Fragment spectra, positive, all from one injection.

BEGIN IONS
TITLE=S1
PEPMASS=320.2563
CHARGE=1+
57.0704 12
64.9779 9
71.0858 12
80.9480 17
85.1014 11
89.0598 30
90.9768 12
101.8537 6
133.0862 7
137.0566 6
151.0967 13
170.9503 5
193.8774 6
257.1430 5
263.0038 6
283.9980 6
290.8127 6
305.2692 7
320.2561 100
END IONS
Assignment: Ion formula C18H35NNaO2+; adduct and structure open. This ion alone may not settle the call. (p = 0.98). Retention time: 5.8 min.
Peak formulas, by exact mass: 57.0704: C4H9+; 71.0858: C5H11+; 85.1014: C6H13+; 137.0566: C6H10NaO2+; 320.2561: C18H35NNaO2+ (precursor)

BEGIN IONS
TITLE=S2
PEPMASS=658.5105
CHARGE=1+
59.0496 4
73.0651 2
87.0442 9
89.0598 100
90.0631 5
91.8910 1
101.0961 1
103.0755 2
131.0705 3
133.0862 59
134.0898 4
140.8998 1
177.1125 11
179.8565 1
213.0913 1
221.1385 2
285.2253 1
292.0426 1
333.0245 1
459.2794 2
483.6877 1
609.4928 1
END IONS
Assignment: Ion C33H72NO11+, likely [M+NH4]+ of C33H68O11; structure open. (p = 0.77). Retention time: 6.2 min.
Possible structures for C33H68O11 [M+NH4]+ (probability): C13-Alcohol-10-ethoxylate, CCCCCCCCCCCCCOCCOCCOCCOCCOCCOCCOCCOCCOCCOCCO: 0.23; CCCCCCCCCCCC(C)OCCOCCOCCOCCOCCOCCOCCOCCOCCOCCO: 0.20; CC(C)CCCCCCCCCCOCCOCCOCCOCCOCCOCCOCCOCCOCCOCCO: 0.05; something else: 0.52
Peak formulas, by exact mass: 87.0442: C4H7O2+; 89.0598: C4H9O2+; 133.0862: C6H13O3+; 177.1125: C8H17O4+

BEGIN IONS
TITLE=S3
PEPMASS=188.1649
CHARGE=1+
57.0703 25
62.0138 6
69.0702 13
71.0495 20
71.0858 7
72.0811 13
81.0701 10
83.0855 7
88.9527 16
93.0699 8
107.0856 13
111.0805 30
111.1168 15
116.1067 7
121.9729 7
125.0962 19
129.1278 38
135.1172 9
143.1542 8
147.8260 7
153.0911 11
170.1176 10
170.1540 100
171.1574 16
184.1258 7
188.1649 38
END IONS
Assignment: Ion formula C10H22NO2+; adduct and structure open. (p = 1.00). Retention time: 2.7 min.
Peak formulas, by exact mass: 57.0703: C4H9+; 69.0702: C5H9+; 71.0495: C4H7O+; 71.0858: C5H11+; 72.0811: C4H10N+; 81.0701: C6H9+; 83.0855: C6H11+; 93.0699: C7H9+ (C3H13NO2 lost); 107.0856: C8H11+ (C2H11NO2 lost); 111.0805: C7H11O+ (C3H11NO lost); 111.1168: C8H15+ (C2H7NO2 lost); 116.1067: C6H14NO+ (C4H8O lost); 125.0962: C8H13O+ (C2H9NO lost); 129.1278: C8H17O+ (C2H5NO lost); 135.1172: C10H15+ (2 H2O + NH3 lost); 170.1540: C10H20NO+ (H2O lost); 188.1649: C10H22NO2+ (precursor)

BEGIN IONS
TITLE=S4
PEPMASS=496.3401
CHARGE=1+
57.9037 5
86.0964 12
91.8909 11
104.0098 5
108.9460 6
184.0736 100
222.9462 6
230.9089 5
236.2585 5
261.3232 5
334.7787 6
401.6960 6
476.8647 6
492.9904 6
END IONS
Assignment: Ion formula C24H51NO7P+; adduct and structure open. (p = 0.99). Retention time: 5.2 min.
Peak formulas, by exact mass: 86.0964: C5H12N+; 184.0736: C5H15NO4P+

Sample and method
Species: Homo sapiens
Instrument: Q Exactive
Sample: material: serum
Data set: U19 T1000 Serum Untargeted Metabolomics
